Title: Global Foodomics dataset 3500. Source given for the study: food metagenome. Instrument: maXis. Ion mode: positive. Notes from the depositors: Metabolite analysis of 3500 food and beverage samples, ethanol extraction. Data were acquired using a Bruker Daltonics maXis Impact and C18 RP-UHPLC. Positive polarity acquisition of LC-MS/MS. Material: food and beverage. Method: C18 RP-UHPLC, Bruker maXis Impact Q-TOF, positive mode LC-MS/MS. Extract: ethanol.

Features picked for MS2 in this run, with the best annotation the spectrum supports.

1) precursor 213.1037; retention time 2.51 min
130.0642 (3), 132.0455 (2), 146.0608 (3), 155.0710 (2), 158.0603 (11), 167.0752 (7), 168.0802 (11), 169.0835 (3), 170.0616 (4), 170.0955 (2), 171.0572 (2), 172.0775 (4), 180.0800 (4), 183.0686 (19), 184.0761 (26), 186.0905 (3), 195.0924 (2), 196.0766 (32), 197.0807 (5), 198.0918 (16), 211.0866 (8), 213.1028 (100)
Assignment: Formula only (level 4): C13H12N2O, [M+H]+.
Assigned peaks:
  213.1028: precursor
  196.0766: C13H10NO+ (loss of NH3)
  195.0924: C13H11N2+ (loss of H2O)
  184.0761: C12H10NO+ (loss of CH3N)
  183.0686: C12H9NO+•
  172.0775: C11H10NO+ (loss of C2H3N)
  171.0572: C10H7N2O+ (loss of C3H6)
  170.0616: C11H8NO+ (loss of C2H5N)
  167.0752: C12H9N+•
  158.0603: C10H8NO+ (loss of C3H5N)
  146.0608: C9H8NO+ (loss of C4H5N)
  132.0455: C8H6NO+ (loss of C5H7N)

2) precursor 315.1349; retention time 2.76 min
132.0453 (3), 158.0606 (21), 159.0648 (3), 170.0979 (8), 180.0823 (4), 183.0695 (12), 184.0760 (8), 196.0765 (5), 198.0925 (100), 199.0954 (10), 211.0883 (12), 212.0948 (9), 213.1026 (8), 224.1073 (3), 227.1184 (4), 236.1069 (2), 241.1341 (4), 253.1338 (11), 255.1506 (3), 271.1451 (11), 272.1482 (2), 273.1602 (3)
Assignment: C17H19N2O4+; most likely C17H18N2O4 as [M+H]+. No structure assigned. (p = 0.91).
Assigned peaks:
  271.1451: C16H19N2O2+ (loss of CO2)
  253.1338: C16H17N2O+ (loss of CH2O3)
  213.1026: C13H13N2O+ (loss of C4H6O3)
  211.0883: C13H11N2O+ (loss of C4H8O3)
  198.0925: C13H12NO+ (loss of C4H7NO3)
  196.0765: C13H10NO+ (loss of C4H9NO3)
  184.0760: C12H10NO+ (loss of C5H9NO3)
  183.0695: C12H9NO+•
  180.0823: C13H10N+ (loss of C4H9NO4)
  170.0979: C12H12N+ (loss of C5H7NO4)
  158.0606: C10H8NO+ (loss of C7H11NO3)

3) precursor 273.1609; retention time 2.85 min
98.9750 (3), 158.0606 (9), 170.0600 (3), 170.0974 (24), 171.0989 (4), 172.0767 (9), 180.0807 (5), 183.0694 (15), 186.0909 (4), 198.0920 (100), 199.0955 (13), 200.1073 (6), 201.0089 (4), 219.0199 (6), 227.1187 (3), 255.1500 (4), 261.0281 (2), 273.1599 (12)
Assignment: C16H21N2O2+; most likely C16H20N2O2 as [M+H]+. No structure assigned. Likely class: Indoles and derivatives. (p = 0.93).
Assigned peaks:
  273.1599: precursor
  255.1500: C16H19N2O+ (loss of H2O)
  200.1073: C13H14NO+ (loss of C3H7NO)
  198.0920: C13H12NO+ (loss of C3H9NO)
  183.0694: C12H9NO+•
  172.0767: C11H10NO+ (loss of C5H11NO)
  170.0974: C12H12N+ (loss of C4H9NO2)
  158.0606: C10H8NO+ (loss of C6H13NO)

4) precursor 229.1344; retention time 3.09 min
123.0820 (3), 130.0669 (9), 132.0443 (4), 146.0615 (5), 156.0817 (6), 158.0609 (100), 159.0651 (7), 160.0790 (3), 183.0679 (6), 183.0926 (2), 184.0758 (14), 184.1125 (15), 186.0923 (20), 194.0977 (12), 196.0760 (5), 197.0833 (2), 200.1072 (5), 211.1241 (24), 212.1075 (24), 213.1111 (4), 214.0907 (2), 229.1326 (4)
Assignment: C14H17N2O+; most likely C14H16N2O as [M+H]+. No structure assigned. (p = 0.99).
Ranked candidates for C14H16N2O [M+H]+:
  0.21 3-(piperidin-2-ylmethylidene)-1H-indol-2-one, O=C1Nc2ccccc2C1=CC1CCCCN1
  0.10 3-piperidin-4-yl-1H-quinolin-2-one, O=c1[nH]c2ccccc2cc1C1CCNCC1
  0.09 3-piperidin-2-yl-1H-quinolin-2-one, O=c1[nH]c2ccccc2cc1C1CCCCN1
  0.60 none of these
Assigned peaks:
  229.1326: precursor
  212.1075: C14H14NO+ (loss of NH3)
  211.1241: C14H15N2+ (loss of H2O)
  200.1072: C13H14NO+ (loss of CH3N)
  194.0977: C14H12N+ (loss of H2O + NH3)
  186.0923: C12H12NO+ (loss of C2H5N)
  184.1125: C13H14N+ (loss of CH3NO)
  184.0758: C12H10NO+ (loss of C2H7N)
  158.0609: C10H8NO+ (loss of C4H9N)
  156.0817: C11H10N+ (loss of C3H7NO)
  146.0615: C9H8NO+ (loss of C5H9N)
  130.0669: C9H8N+ (loss of C5H9NO)

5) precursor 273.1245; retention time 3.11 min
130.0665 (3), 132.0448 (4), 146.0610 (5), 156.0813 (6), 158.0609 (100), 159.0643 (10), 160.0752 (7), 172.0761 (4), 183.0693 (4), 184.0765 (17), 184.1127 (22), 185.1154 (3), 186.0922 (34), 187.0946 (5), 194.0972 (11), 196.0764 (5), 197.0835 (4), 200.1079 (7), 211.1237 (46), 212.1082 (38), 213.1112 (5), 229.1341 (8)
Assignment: C15H17N2O3+; most likely C15H16N2O3 as [M+H]+. No structure assigned. (p = 0.99).
Ranked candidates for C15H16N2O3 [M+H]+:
  0.12 O=C(O)N1CCCCC1c1cc2ccccc2[nH]c1=O (in silico)
  0.11 4-(2-oxo-1H-quinolin-3-yl)piperidine-1-carboxylic acid, O=C(O)N1CCC(c2cc3ccccc3[nH]c2=O)CC1
  0.04 O=C(O)Oc1[nH]c2cccc3c2c1CC1NCCCC31
  0.73 none of these
Assigned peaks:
  229.1341: C14H17N2O+ (loss of CO2)
  212.1082: C14H14NO+ (loss of CH3NO2)
  211.1237: C14H15N2+ (loss of CH2O3)
  200.1079: C13H14NO+ (loss of C2H3NO2)
  196.0764: C13H10NO+ (loss of C2H7NO2)
  194.0972: C14H12N+ (loss of CH5NO3)
  186.0922: C12H12NO+ (loss of C3H5NO2)
  184.1127: C13H14N+ (loss of C2H3NO3)
  184.0765: C12H10NO+ (loss of C3H7NO2)
  172.0761: C11H10NO+ (loss of C4H7NO2)
  158.0609: C10H8NO+ (loss of C5H9NO2)
  156.0813: C11H10N+ (loss of C4H7NO3)
  146.0610: C9H8NO+ (loss of C6H9NO2)

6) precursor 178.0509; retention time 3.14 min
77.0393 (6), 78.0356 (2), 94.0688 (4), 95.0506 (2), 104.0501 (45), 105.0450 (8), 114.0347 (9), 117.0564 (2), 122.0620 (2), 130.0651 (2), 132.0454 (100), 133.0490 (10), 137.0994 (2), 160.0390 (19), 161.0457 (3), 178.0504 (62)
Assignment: C9H8NO3+; most likely C9H7NO3 as [M+H]+. No structure assigned. (p = 0.95).
Assigned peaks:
  178.0504: precursor
  132.0454: C8H6NO+ (loss of CH2O2)
  104.0501: C7H6N+ (loss of C2H2O3)
  77.0393: C6H5+ (loss of C3H3NO3)

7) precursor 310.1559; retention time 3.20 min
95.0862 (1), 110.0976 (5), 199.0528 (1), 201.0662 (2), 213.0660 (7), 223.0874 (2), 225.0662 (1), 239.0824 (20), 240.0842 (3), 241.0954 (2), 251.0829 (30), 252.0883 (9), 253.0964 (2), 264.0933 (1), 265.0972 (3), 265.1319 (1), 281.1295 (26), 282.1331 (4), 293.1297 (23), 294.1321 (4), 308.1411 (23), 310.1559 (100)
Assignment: C18H20N3O2+; most likely C18H19N3O2 as [M+H]+. No structure assigned. (p = 0.86).
Assigned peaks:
  310.1559: precursor
  293.1297: C18H17N2O2+ (loss of NH3)
  281.1295: C17H17N2O2+ (loss of CH3N)
  265.0972: C16H13N2O2+ (loss of C2H7N)
  251.0829: C15H11N2O2+ (loss of C3H9N)
  239.0824: C14H11N2O2+ (loss of C4H9N)
  225.0662: C13H9N2O2+ (loss of C5H11N)
  223.0874: C14H11N2O+ (loss of C4H9NO)
  213.0660: C12H9N2O2+ (loss of C6H11N)
  201.0662: C11H9N2O2+ (loss of C7H11N)
  199.0528: C11H7N2O2+ (loss of C7H13N)
  110.0976: C7H12N+

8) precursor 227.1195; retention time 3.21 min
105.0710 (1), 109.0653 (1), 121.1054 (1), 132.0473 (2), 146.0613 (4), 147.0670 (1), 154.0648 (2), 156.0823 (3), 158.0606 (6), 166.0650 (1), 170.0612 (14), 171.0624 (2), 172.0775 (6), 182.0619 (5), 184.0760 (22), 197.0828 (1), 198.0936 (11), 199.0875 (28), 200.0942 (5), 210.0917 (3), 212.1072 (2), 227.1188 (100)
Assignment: Precursor ion composition C14H15N2O+; no structure assigned.
Assigned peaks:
  227.1188: precursor
  210.0917: C14H12NO+ (loss of NH3)
  199.0875: C12H11N2O+ (loss of C2H4)
  198.0936: C13H12NO+ (loss of CH3N)
  184.0760: C12H10NO+ (loss of C2H5N)
  182.0619: C12H8NO+ (loss of C2H7N)
  172.0775: C11H10NO+ (loss of C3H5N)
  170.0612: C11H8NO+ (loss of C3H7N)
  158.0606: C10H8NO+ (loss of C4H7N)
  156.0823: C11H10N+ (loss of C3H5NO)
  146.0613: C9H8NO+ (loss of C5H7N)
  109.0653: C7H9O+ (loss of C7H6N2)
  105.0710: C8H9+ (loss of C6H6N2O)
